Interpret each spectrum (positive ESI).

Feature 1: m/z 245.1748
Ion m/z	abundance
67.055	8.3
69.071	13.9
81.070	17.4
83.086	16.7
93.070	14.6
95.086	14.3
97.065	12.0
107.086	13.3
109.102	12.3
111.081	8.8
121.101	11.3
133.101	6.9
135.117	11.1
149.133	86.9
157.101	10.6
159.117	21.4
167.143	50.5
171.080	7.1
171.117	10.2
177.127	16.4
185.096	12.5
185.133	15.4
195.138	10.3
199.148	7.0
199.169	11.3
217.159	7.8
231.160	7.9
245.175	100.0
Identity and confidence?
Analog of Dodecanedioic acid (O=C(O)CCCCCCCCCCC(=O)O); mass difference +14.0157, +CH2. Ion C13H25O4+, neutral C13H24O4. Treat the relationship as a lead only. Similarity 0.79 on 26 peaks. Eluted at 551 s.
Peaks: 67.055 C5H7+; 69.071 C5H9+; 81.070 C6H9+; 83.086 C6H11+; 93.070 C7H9+; 95.086 C7H11+; 97.065 C6H9O+; 107.086 C8H11+; 109.102 C8H13+; 111.081 C7H11O+; 121.101 C9H13+; 133.101 C10H13+; 135.117 C10H15+; 149.133 C11H17+; 159.117 C12H15+; 167.143 C11H19O+; 177.127 C12H17O+; 195.138 C12H19O2+; 199.169 C12H23O2+; 231.160 C12H23O4+; 245.175 C13H25O4+ (precursor)

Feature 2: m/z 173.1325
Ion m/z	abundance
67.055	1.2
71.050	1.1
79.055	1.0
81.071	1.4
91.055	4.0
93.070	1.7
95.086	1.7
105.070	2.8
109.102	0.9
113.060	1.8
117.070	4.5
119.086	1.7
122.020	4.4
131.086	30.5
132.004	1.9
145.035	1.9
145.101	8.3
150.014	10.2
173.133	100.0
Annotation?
Composition C13H17+; not identified further. Estimated probability 0.99. Eluted at 546 s.
Peaks: 67.055 C5H7+; 81.071 C6H9+; 91.055 C7H7+; 93.070 C7H9+; 95.086 C7H11+; 105.070 C8H9+; 117.070 C9H9+; 119.086 C9H11+; 131.086 C10H11+; 145.101 C11H13+; 173.133 C13H17+ (precursor)

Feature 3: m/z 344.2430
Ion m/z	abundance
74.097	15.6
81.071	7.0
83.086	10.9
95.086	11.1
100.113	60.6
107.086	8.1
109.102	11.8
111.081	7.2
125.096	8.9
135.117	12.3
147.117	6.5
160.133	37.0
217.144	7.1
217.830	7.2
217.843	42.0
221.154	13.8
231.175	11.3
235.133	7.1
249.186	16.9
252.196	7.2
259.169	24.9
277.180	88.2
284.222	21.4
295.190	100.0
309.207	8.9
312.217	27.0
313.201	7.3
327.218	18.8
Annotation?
Composition C18H34NO5+; not identified further. Estimated probability 1.00. Eluted at 553 s.
Peaks: 81.071 C6H9+; 83.086 C6H11+; 95.086 C7H11+; 107.086 C8H11+; 109.102 C8H13+; 111.081 C7H11O+; 125.096 C8H13O+; 135.117 C10H15+; 147.117 C11H15+; 160.133 C8H18NO2+; 217.144 C11H21O4+; 231.175 C16H23O+; 249.186 C16H25O2+; 252.196 C15H26NO2+; 259.169 C17H23O2+; 277.180 C17H25O3+; 284.222 C16H30NO3+; 295.190 C17H27O4+; 309.207 C18H29O4+; 312.217 C17H30NO4+; 313.201 C17H29O5+; 327.218 C18H31O5+

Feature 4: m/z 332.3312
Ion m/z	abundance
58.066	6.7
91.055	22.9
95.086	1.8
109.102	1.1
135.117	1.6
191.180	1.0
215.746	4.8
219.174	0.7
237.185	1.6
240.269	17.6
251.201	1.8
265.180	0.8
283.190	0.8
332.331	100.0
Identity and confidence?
[M]+ of C23H42N: Benzyl-dimethyl-tetradecylammonium, CCCCCCCCCCCCCC[N+](C)(C)Cc1ccccc1, or an isomer much like it. Likely class: Benzene and substituted derivatives. Estimated probability 0.92. Eluted at 549 s.
Peaks: 58.066 C3H8N+; 91.055 C7H7+; 95.086 C7H11+; 109.102 C8H13+; 135.117 C10H15+; 191.180 C14H23+; 240.269 C16H34N+; 332.331 C23H42N+ (precursor)
Possible structures for C23H42N [M]+ (probability): Benzyl-dimethyl-tetradecylammonium, CCCCCCCCCCCCCC[N+](C)(C)Cc1ccccc1, p=0.46; other, p=0.54

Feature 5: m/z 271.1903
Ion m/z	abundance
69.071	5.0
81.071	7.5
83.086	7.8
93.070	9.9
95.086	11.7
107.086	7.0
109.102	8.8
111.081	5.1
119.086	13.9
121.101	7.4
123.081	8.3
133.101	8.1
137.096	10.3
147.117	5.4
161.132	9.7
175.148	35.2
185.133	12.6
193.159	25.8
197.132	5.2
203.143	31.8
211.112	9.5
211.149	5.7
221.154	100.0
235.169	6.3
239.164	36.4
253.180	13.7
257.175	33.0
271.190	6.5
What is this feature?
Composition C15H27O4+; not identified further. Estimated probability 1.00. Eluted at 548 s.
Peaks: 69.071 C5H9+; 81.071 C6H9+; 83.086 C6H11+; 93.070 C7H9+; 95.086 C7H11+; 107.086 C8H11+; 109.102 C8H13+; 111.081 C7H11O+; 119.086 C9H11+; 121.101 C9H13+; 123.081 C8H11O+; 133.101 C10H13+; 137.096 C9H13O+; 147.117 C11H15+; 161.132 C12H17+; 175.148 C13H19+; 185.133 C14H17+; 193.159 C13H21O+; 203.143 C14H19O+; 221.154 C14H21O2+; 235.169 C15H23O2+; 239.164 C14H23O3+; 253.180 C15H25O3+; 257.175 C14H25O4+; 271.190 C15H27O4+ (precursor)

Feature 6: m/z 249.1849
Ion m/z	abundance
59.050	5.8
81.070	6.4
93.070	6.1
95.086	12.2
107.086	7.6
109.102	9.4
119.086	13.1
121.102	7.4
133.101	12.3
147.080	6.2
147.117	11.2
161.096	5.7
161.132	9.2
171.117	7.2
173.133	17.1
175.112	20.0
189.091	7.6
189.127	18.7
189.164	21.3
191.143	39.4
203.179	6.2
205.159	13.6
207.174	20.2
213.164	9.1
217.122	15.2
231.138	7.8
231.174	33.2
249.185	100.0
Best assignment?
Composition C16H25O2+; not identified further. Estimated probability 1.00. Eluted at 545 s.
Peaks: 59.050 C3H7O+; 81.070 C6H9+; 93.070 C7H9+; 95.086 C7H11+; 107.086 C8H11+; 109.102 C8H13+; 119.086 C9H11+; 121.102 C9H13+; 133.101 C10H13+; 147.080 C10H11O+; 147.117 C11H15+; 161.096 C11H13O+; 161.132 C12H17+; 171.117 C13H15+; 173.133 C13H17+; 175.112 C12H15O+; 189.127 C13H17O+; 189.164 C14H21+; 191.143 C13H19O+; 203.179 C15H23+; 205.159 C14H21O+; 207.174 C14H23O+; 213.164 C16H21+; 231.174 C16H23O+; 249.185 C16H25O2+ (precursor)

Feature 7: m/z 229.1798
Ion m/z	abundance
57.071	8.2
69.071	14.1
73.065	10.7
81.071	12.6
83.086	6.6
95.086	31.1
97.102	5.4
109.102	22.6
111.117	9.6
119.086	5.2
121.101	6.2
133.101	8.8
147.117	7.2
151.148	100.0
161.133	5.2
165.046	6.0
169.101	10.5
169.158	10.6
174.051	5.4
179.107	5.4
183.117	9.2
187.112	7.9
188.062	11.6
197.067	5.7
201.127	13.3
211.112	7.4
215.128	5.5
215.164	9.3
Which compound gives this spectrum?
C13H25O3+; most likely C13H24O3 as [M+H]+. No structure assigned. Estimated probability 0.92. Eluted at 548 s.
Peaks: 57.071 C4H9+; 69.071 C5H9+; 73.065 C4H9O+; 81.071 C6H9+; 83.086 C6H11+; 95.086 C7H11+; 97.102 C7H13+; 109.102 C8H13+; 111.117 C8H15+; 119.086 C9H11+; 121.101 C9H13+; 133.101 C10H13+; 147.117 C11H15+; 151.148 C11H19+; 161.133 C12H17+; 169.158 C11H21O+; 215.164 C12H23O3+

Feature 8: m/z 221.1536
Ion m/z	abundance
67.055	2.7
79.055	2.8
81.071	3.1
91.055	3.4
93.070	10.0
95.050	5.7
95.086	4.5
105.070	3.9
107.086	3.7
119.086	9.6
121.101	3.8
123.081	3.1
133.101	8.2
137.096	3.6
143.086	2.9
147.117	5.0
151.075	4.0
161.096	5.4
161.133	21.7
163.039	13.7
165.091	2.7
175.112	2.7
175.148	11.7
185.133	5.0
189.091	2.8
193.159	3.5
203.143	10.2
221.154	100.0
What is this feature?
Composition C14H21O2+; not identified further. Estimated probability 1.00. Eluted at 547 s.
Peaks: 67.055 C5H7+; 79.055 C6H7+; 81.071 C6H9+; 91.055 C7H7+; 93.070 C7H9+; 95.050 C6H7O+; 95.086 C7H11+; 105.070 C8H9+; 107.086 C8H11+; 119.086 C9H11+; 121.101 C9H13+; 123.081 C8H11O+; 133.101 C10H13+; 137.096 C9H13O+; 143.086 C11H11+; 147.117 C11H15+; 151.075 C9H11O2+; 161.096 C11H13O+; 161.133 C12H17+; 165.091 C10H13O2+; 175.112 C12H15O+; 175.148 C13H19+; 185.133 C14H17+; 193.159 C13H21O+; 203.143 C14H19O+; 221.154 C14H21O2+ (precursor)

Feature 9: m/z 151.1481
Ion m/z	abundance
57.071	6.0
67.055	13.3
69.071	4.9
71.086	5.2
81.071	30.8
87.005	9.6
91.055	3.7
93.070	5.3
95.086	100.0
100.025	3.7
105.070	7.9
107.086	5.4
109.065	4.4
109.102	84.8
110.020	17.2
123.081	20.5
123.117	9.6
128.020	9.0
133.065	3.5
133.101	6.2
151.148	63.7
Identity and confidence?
Composition C11H19+; not identified further. Estimated probability 1.00. Eluted at 549 s.
Peaks: 57.071 C4H9+; 67.055 C5H7+; 69.071 C5H9+; 71.086 C5H11+; 81.071 C6H9+; 93.070 C7H9+; 95.086 C7H11+; 107.086 C8H11+; 109.102 C8H13+; 123.117 C9H15+; 151.148 C11H19+ (precursor)

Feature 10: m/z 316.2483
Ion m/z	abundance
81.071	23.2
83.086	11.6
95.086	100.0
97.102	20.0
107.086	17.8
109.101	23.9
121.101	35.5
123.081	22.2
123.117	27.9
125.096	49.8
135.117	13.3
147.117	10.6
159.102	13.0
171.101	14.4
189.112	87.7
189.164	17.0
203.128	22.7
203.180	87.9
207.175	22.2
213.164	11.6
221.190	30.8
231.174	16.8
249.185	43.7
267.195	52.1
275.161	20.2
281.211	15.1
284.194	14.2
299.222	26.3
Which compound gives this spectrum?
Composition C17H34NO4+; not identified further. Estimated probability 1.00. Eluted at 552 s.
Peaks: 81.071 C6H9+; 83.086 C6H11+; 95.086 C7H11+; 97.102 C7H13+; 107.086 C8H11+; 109.101 C8H13+; 121.101 C9H13+; 123.081 C8H11O+; 123.117 C9H15+; 125.096 C8H13O+; 135.117 C10H15+; 147.117 C11H15+; 159.102 C8H15O3+; 171.101 C9H15O3+; 189.112 C9H17O4+; 189.164 C14H21+; 203.128 C10H19O4+; 203.180 C15H23+; 207.175 C14H23O+; 213.164 C16H21+; 221.190 C15H25O+; 231.174 C16H23O+; 249.185 C16H25O2+; 267.195 C16H27O3+; 281.211 C17H29O3+; 299.222 C17H31O4+

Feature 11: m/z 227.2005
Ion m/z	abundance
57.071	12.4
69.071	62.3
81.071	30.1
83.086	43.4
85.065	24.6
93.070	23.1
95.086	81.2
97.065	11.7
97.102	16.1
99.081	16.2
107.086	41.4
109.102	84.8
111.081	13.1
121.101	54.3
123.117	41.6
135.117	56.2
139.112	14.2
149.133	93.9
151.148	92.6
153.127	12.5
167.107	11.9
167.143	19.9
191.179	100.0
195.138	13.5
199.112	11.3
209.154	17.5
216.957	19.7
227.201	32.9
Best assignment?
C14H27O2+; most likely C14H26O2 as [M+H]+. No structure assigned. Estimated probability 0.95. Eluted at 550 s.
Peaks: 57.071 C4H9+; 69.071 C5H9+; 81.071 C6H9+; 83.086 C6H11+; 85.065 C5H9O+; 93.070 C7H9+; 95.086 C7H11+; 97.065 C6H9O+; 97.102 C7H13+; 99.081 C6H11O+; 107.086 C8H11+; 109.102 C8H13+; 111.081 C7H11O+; 121.101 C9H13+; 123.117 C9H15+; 139.112 C9H15O+; 149.133 C11H17+; 151.148 C11H19+; 153.127 C10H17O+; 167.143 C11H19O+; 191.179 C14H23+; 227.201 C14H27O2+ (precursor)

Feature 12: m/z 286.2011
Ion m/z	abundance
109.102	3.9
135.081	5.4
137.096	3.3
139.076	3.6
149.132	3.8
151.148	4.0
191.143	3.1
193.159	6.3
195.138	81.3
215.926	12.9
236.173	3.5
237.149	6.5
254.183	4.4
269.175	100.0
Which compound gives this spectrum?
Composition C15H28NO4+; not identified further. Estimated probability 1.00. Eluted at 555 s.
Peaks: 135.081 C9H11O+; 151.148 C11H19+; 193.159 C13H21O+; 195.138 C12H19O2+; 237.149 C14H21O3+; 269.175 C15H25O4+

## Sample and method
Source given for the study: environmental samples
Study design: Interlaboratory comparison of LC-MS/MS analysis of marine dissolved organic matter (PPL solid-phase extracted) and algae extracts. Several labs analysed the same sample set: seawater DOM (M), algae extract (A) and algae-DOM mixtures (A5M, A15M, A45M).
Sample metadata: extract: PPL solid-phase extraction; material: algae extract 15% in marine DOM; method: laboratory 8
Project: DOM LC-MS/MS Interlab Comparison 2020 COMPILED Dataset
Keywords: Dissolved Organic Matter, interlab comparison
